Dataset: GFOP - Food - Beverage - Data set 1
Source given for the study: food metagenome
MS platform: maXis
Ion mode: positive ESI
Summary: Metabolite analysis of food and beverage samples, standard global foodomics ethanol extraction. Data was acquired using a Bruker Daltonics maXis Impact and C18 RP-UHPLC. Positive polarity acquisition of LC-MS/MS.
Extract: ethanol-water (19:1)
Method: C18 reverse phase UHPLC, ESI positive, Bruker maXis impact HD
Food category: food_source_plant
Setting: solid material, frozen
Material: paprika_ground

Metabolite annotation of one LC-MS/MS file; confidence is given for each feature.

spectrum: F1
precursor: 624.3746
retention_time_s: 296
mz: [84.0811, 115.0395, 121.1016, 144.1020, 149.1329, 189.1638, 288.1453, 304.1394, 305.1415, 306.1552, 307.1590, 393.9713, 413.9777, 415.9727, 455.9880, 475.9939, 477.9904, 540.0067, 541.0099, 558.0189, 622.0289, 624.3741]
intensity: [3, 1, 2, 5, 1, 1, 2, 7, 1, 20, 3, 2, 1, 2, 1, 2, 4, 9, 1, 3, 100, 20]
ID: No annotation.

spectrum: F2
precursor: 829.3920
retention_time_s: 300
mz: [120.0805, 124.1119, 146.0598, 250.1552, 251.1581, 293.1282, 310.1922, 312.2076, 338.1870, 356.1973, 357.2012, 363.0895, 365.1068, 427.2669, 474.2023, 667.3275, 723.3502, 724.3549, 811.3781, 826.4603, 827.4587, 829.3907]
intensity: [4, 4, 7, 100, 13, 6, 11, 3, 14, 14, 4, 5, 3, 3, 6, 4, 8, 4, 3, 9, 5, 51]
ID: No annotation.

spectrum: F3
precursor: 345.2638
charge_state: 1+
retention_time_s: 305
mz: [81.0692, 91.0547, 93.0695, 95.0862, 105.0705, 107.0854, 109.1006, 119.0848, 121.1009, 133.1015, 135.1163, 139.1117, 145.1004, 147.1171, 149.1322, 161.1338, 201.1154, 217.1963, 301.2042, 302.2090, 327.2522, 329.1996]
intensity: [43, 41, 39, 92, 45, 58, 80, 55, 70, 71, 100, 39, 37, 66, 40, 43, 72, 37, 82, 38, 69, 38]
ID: C19H37O5+; most likely C19H36O5 as [M+H]+. No structure assigned. Confidence 0.95.
Fragment ions: 327.2522 C19H35O4+ (loss of H2O); 149.1322 C11H17+; 147.1171 C11H15+; 145.1004 C11H13+; 139.1117 C9H15O+; 135.1163 C10H15+; 133.1015 C10H13+; 121.1009 C9H13+; 119.0848 C9H11+; 109.1006 C8H13+; 107.0854 C8H11+; 105.0705 C8H9+; 95.0862 C7H11+; 93.0695 C7H9+; 91.0547 C7H7+; 81.0692 C6H9+

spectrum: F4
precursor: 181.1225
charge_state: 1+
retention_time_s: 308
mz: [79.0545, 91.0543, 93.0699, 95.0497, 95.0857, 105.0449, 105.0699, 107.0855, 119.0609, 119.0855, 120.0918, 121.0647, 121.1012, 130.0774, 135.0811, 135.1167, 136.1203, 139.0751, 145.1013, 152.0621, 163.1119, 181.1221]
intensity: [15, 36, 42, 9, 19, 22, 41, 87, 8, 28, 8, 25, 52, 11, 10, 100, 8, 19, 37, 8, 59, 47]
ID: [M+H]+ of C11H16O2. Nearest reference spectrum Dihydroactinidiolide, CC1(C)CCCC2(C)OC(=O)C=C12; the fit is partial, so an isomer is as likely.
Fragment ions: 181.1221 C11H17O2+ (precursor); 163.1119 C11H15O+ (loss of H2O); 145.1013 C11H13+ (loss of 2 H2O); 139.0751 C8H11O2+ (loss of C3H6); 135.1167 C10H15+ (loss of CH2O2); 130.0774 C10H10+•; 121.1012 C9H13+ (loss of C2H4O2); 121.0647 C8H9O+ (loss of C3H8O); 119.0855 C9H11+ (loss of C2H6O2); 107.0855 C8H11+ (loss of C3H6O2); 105.0699 C8H9+ (loss of C3H8O2); 95.0857 C7H11+ (loss of C4H6O2); 95.0497 C6H7O+ (loss of C5H10O); 93.0699 C7H9+ (loss of C4H8O2); 91.0543 C7H7+ (loss of C4H10O2); 79.0545 C6H7+

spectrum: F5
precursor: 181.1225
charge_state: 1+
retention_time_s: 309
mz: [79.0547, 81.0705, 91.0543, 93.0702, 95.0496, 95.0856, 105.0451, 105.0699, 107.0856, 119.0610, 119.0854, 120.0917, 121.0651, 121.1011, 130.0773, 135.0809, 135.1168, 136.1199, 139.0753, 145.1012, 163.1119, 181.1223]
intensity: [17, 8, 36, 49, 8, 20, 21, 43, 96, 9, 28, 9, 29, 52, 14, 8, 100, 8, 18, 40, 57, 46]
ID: C11H16O2, [M+H]+: Dihydroactinidiolide or an isomer (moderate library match). CC1(C)CCCC2(C)OC(=O)C=C12.
Fragment ions: 181.1223 C11H17O2+ (precursor); 163.1119 C11H15O+ (loss of H2O); 145.1012 C11H13+ (loss of 2 H2O); 139.0753 C8H11O2+ (loss of C3H6); 135.1168 C10H15+ (loss of CH2O2); 130.0773 C10H10+•; 121.1011 C9H13+ (loss of C2H4O2); 121.0651 C8H9O+ (loss of C3H8O); 119.0854 C9H11+ (loss of C2H6O2); 107.0856 C8H11+ (loss of C3H6O2); 105.0699 C8H9+ (loss of C3H8O2); 95.0856 C7H11+ (loss of C4H6O2); 95.0496 C6H7O+ (loss of C5H10O); 93.0702 C7H9+ (loss of C4H8O2); 91.0543 C7H7+ (loss of C4H10O2); 81.0705 C6H9+; 79.0547 C6H7+

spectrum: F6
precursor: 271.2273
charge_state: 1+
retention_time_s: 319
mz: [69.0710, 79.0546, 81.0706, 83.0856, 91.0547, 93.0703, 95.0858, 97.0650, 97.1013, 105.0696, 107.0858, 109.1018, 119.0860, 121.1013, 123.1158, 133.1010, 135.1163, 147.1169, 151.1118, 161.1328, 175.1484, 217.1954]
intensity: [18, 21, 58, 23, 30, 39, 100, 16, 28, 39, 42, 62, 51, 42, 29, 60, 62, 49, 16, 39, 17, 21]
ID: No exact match. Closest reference: 11-deoxy Prostaglandin F1-beta, CCCCCC(O)C=CC1CCC(O)C1CCCCCCC(=O)O ([M+H]+ 341.2686), shifted by -70.0419 (-C4H6O). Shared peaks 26, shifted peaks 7. That gives C16H30O3 ([M+H]+). Treat the relationship as a lead only.
Fragment ions: 217.1954 C16H25+ (loss of 3 H2O); 175.1484 C13H19+ (loss of C3H12O3); 147.1169 C11H15+; 135.1163 C10H15+; 133.1010 C10H13+; 121.1013 C9H13+; 119.0860 C9H11+; 109.1018 C8H13+; 107.0858 C8H11+; 105.0696 C8H9+; 97.1013 C7H13+; 95.0858 C7H11+; 93.0703 C7H9+; 91.0547 C7H7+; 83.0856 C6H11+; 81.0706 C6H9+; 79.0546 C6H7+

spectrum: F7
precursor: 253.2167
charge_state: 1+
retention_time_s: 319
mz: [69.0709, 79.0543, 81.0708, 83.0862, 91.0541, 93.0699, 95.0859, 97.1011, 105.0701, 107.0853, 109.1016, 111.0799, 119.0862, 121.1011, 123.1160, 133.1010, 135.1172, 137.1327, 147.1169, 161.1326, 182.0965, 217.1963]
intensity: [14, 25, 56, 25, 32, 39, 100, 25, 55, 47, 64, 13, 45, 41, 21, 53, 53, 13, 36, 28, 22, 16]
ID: Composition C16H29O2+; not identified further. Confidence 1.00.
Fragment ions: 137.1327 C10H17+; 135.1172 C10H15+; 133.1010 C10H13+; 123.1160 C9H15+; 121.1011 C9H13+; 119.0862 C9H11+; 111.0799 C7H11O+; 109.1016 C8H13+; 107.0853 C8H11+; 105.0701 C8H9+; 97.1011 C7H13+; 95.0859 C7H11+; 93.0699 C7H9+; 91.0541 C7H7+; 83.0862 C6H11+; 81.0708 C6H9+; 79.0543 C6H7+

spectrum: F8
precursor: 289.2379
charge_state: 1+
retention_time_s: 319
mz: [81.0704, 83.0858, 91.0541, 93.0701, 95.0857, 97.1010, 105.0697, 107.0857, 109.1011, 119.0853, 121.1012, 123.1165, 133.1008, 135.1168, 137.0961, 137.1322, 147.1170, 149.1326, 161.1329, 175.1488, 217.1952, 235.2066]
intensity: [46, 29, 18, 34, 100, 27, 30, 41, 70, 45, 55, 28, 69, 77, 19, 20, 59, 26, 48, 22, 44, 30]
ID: Composition C16H33O4+; not identified further. Confidence 1.00.
Fragment ions: 235.2066 C16H27O+ (loss of 3 H2O); 217.1952 C16H25+ (loss of H8O4); 175.1488 C13H19+; 149.1326 C11H17+; 147.1170 C11H15+; 137.1322 C10H17+; 137.0961 C9H13O+; 135.1168 C10H15+; 133.1008 C10H13+; 123.1165 C9H15+; 121.1012 C9H13+; 119.0853 C9H11+; 109.1011 C8H13+; 107.0857 C8H11+; 105.0697 C8H9+; 97.1010 C7H13+; 95.0857 C7H11+; 93.0701 C7H9+; 91.0541 C7H7+; 83.0858 C6H11+; 81.0704 C6H9+

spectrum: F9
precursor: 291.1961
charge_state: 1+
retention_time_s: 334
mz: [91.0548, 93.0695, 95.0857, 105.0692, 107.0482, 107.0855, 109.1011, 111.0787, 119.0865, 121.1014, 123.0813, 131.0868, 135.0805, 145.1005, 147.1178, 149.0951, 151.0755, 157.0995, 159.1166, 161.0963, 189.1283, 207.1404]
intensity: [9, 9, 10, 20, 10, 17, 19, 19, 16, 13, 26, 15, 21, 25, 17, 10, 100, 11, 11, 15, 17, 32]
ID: Composition C18H27O3+; not identified further. Confidence 0.99.
Fragment ions: 189.1283 C13H17O+; 161.0963 C11H13O+; 159.1166 C12H15+; 151.0755 C9H11O2+; 147.1178 C11H15+; 145.1005 C11H13+; 135.0805 C9H11O+; 123.0813 C8H11O+; 121.1014 C9H13+; 119.0865 C9H11+; 109.1011 C8H13+; 107.0855 C8H11+; 105.0692 C8H9+; 95.0857 C7H11+; 93.0695 C7H9+; 91.0548 C7H7+

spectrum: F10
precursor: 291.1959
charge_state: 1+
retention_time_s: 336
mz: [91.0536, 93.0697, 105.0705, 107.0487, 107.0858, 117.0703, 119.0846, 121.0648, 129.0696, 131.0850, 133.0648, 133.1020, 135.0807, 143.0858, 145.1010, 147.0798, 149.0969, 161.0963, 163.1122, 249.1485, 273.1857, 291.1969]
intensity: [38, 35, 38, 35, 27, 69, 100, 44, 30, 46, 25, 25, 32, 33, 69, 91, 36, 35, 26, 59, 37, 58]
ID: Composition C18H27O3+; not identified further. Confidence 1.00.
Fragment ions: 291.1969 C18H27O3+ (precursor); 273.1857 C18H25O2+ (loss of H2O); 249.1485 C15H21O3+ (loss of C3H6); 163.1122 C11H15O+; 161.0963 C11H13O+; 149.0969 C10H13O+; 147.0798 C10H11O+; 145.1010 C11H13+; 143.0858 C11H11+; 135.0807 C9H11O+; 133.1020 C10H13+; 133.0648 C9H9O+; 131.0850 C10H11+; 129.0696 C10H9+; 121.0648 C8H9O+; 119.0846 C9H11+; 117.0703 C9H9+; 107.0858 C8H11+; 107.0487 C7H7O+; 105.0705 C8H9+; 93.0697 C7H9+; 91.0536 C7H7+

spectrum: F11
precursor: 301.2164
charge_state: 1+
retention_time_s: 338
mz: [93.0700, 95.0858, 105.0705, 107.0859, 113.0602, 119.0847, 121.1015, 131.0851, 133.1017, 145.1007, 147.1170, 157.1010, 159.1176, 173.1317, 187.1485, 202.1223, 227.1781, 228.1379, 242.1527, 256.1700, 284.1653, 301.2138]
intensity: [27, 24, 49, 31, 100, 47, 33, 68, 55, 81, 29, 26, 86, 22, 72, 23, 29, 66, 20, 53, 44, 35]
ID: Composition C20H29O2+; not identified further. Confidence 1.00.
Fragment ions: 301.2138 C20H29O2+ (precursor); 187.1485 C14H19+; 173.1317 C13H17+; 159.1176 C12H15+; 157.1010 C12H13+; 147.1170 C11H15+; 145.1007 C11H13+; 133.1017 C10H13+; 131.0851 C10H11+; 121.1015 C9H13+; 119.0847 C9H11+; 113.0602 C6H9O2+; 107.0859 C8H11+; 105.0705 C8H9+; 95.0858 C7H11+; 93.0700 C7H9+

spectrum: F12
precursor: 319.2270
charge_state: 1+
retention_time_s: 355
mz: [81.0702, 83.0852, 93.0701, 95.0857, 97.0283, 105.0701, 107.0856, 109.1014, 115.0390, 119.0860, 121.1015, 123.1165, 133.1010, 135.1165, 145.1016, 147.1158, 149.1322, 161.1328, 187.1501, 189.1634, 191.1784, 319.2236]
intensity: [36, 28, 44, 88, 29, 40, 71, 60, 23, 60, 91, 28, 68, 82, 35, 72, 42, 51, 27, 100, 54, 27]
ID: Composition C20H31O3+; not identified further. Confidence 1.00.
Fragment ions: 319.2236 C20H31O3+ (precursor); 189.1634 C14H21+; 161.1328 C12H17+; 149.1322 C11H17+; 145.1016 C11H13+; 135.1165 C10H15+; 133.1010 C10H13+; 123.1165 C9H15+; 121.1015 C9H13+; 119.0860 C9H11+; 115.0390 C5H7O3+; 109.1014 C8H13+; 107.0856 C8H11+; 105.0701 C8H9+; 97.0283 C5H5O2+; 95.0857 C7H11+; 93.0701 C7H9+; 83.0852 C6H11+; 81.0702 C6H9+
